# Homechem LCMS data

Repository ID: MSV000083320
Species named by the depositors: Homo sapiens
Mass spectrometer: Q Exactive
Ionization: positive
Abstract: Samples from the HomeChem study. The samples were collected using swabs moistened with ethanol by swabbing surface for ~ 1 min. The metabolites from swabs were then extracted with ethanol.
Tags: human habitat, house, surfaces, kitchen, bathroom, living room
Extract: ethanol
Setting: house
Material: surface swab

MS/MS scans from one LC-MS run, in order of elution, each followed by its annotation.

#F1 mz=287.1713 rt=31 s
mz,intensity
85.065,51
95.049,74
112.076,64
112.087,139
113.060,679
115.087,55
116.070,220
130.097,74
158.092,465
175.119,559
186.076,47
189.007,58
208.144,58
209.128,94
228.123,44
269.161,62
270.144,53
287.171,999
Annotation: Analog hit: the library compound | CCCC=CC(=O)NC(CCCNC(=N)N)C(=O)O | [M+H]+ | delta +15.9949 | +O. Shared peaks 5, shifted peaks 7. Ion C12H23N4O4+, neutral C12H22N4O4. Suggests an extra oxygen (hydroxylated or oxidized form). The scaffold is a hypothesis.
Fragment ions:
m/z 85.065 C5H9O+
m/z 95.049 C6H7O+
m/z 112.087 C5H10N3+
m/z 113.060 C6H9O2+
m/z 115.087 C5H11N2O+
m/z 116.070 C5H10NO2+
m/z 130.097 C5H12N3O+
m/z 158.092 C6H12N3O2+
m/z 175.119 C6H15N4O2+
m/z 208.144 C11H18N3O+
m/z 209.128 C11H17N2O2+
m/z 228.123 C11H18NO4+
m/z 269.161 C12H21N4O3+
m/z 270.144 C12H20N3O4+
m/z 287.171 precursor

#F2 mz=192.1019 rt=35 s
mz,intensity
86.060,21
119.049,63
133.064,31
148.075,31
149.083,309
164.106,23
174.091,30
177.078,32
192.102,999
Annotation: Composition C11H14NO2+; not identified further.
Fragment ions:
m/z 86.060 C4H8NO+
m/z 119.049 C8H7O+
m/z 133.064 C9H9O+
m/z 148.075 C9H10NO+
m/z 149.083 C9H11NO+•
m/z 164.106 C10H14NO+
m/z 174.091 C11H12NO+
m/z 177.078 C10H11NO2+•
m/z 192.102 precursor

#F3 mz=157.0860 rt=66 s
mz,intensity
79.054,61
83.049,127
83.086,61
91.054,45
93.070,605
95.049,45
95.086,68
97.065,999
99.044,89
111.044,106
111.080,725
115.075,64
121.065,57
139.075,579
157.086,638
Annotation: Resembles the [M+H]+ spectrum of Terrein (CC=CC1=CC(=O)C(O)C1O, m/z 155.0703); the precursor differs by +H2. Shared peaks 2, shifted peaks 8. Likely C8H12O3, observed as [M+H]+. The formula is firmer than the structure.
Fragment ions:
m/z 79.054 C6H7+
m/z 83.086 C6H11+
m/z 91.054 C7H7+
m/z 93.070 C7H9+
m/z 95.049 C6H7O+
m/z 95.086 C7H11+
m/z 97.065 C6H9O+
m/z 111.044 C6H7O2+
m/z 111.080 C7H11O+
m/z 121.065 C8H9O+
m/z 139.075 C8H11O2+
m/z 157.086 precursor

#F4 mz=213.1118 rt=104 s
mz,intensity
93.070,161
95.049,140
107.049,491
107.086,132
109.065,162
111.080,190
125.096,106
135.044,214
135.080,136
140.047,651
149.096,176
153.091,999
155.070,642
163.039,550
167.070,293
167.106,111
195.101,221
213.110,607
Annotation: Unknown.

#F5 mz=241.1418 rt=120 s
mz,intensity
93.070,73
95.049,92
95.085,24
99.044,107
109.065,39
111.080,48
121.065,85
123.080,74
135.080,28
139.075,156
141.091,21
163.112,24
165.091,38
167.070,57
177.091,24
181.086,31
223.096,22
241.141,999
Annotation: Formula only (level 4): C9H16N6O2, [M+H]+.
Fragment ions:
m/z 99.044 C5H7O2+
m/z 241.141 precursor

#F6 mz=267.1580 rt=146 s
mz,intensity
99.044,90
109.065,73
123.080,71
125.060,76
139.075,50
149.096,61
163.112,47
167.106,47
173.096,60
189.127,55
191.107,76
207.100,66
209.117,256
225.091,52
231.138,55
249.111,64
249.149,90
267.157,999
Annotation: No confident match or formula.

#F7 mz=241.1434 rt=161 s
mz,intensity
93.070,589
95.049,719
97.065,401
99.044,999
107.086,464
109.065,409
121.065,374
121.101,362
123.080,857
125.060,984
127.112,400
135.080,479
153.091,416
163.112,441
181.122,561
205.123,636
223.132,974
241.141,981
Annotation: Unknown.

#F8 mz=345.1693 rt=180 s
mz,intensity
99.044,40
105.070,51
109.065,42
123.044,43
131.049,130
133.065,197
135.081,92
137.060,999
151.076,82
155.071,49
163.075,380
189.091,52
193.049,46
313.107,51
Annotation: Composition C20H25O5+; not identified further.
Fragment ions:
m/z 99.044 C5H7O2+
m/z 105.070 C8H9+
m/z 109.065 C7H9O+
m/z 123.044 C7H7O2+
m/z 131.049 C9H7O+
m/z 133.065 C9H9O+
m/z 137.060 C8H9O2+
m/z 151.076 C9H11O2+
m/z 155.071 C8H11O3+
m/z 163.075 C10H11O2+
m/z 189.091 C12H13O2+
m/z 193.049 C10H9O4+
